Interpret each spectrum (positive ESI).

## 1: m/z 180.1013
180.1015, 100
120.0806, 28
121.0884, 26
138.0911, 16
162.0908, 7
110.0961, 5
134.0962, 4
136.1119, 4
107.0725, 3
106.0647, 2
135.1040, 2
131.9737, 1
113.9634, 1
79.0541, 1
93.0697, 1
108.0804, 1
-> The ion is C10H14NO2+. Class: Pyridines and derivatives. Confidence 1.00. Elutes at 5.9 min.
Peak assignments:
106.0647: C7H8N+ (C3H6O2 lost)
107.0725: C7H9N+•
110.0961: C7H12N+ (C3H2O2 lost)
120.0806: C8H10N+ (C2H4O2 lost)
121.0884: C8H11N+•
134.0962: C9H12N+ (CH2O2 lost)
136.1119: C9H14N+ (CO2 lost)
138.0911: C8H12NO+ (C2H2O lost)
162.0908: C10H12NO+ (H2O lost)
180.1015: precursor

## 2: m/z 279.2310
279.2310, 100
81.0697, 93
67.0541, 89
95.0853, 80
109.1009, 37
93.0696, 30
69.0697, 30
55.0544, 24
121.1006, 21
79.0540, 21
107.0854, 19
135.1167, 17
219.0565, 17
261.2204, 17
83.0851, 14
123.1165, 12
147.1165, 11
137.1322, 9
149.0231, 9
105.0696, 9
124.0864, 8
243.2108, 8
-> The ion is C18H31O2+. Class: Fatty Acyls. May be an in-source fragment. Confidence 1.00. Elutes at 5.9 min.
Peak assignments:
55.0544: C4H7+
67.0541: C5H7+
69.0697: C5H9+
79.0540: C6H7+
81.0697: C6H9+
83.0851: C6H11+
93.0696: C7H9+
95.0853: C7H11+
105.0696: C8H9+
107.0854: C8H11+
109.1009: C8H13+
121.1006: C9H13+
123.1165: C9H15+
135.1167: C10H15+
137.1322: C10H17+
147.1165: C11H15+
243.2108: C18H27+ (2 H2O lost)
261.2204: C18H29O+ (H2O lost)
279.2310: precursor

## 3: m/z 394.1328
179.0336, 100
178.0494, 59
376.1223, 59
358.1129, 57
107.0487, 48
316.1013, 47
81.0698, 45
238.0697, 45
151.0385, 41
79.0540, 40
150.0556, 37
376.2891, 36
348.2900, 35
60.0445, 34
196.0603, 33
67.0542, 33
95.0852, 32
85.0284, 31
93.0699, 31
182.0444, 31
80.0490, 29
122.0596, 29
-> The ion is C15H24NO11+. Confidence 0.91. Elutes at 5.9 min.
Peak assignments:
60.0445: C2H6NO+
67.0542: C5H7+
79.0540: C6H7+
80.0490: C5H6N+
81.0698: C6H9+
85.0284: C4H5O2+
93.0699: C7H9+
95.0852: C7H11+
107.0487: C7H7O+
122.0596: C7H8NO+
150.0556: C8H8NO2+
151.0385: C8H7O3+
178.0494: C9H8NO3+
179.0336: C9H7O4+
182.0444: C8H8NO4+
196.0603: C9H10NO4+
316.1013: C13H18NO8+ (C2H6O3 lost)
358.1129: C15H20NO9+ (2 H2O lost)
376.1223: C15H22NO10+ (H2O lost)

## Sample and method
Species: Mus musculus
Acquired on: Q Exactive
Study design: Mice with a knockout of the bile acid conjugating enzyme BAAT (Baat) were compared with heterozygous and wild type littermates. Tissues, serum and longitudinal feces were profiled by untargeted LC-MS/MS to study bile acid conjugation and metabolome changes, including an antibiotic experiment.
Material: feces
Extract: 70% methanol
Title: BAAT knockout mouse metabolome
Accession: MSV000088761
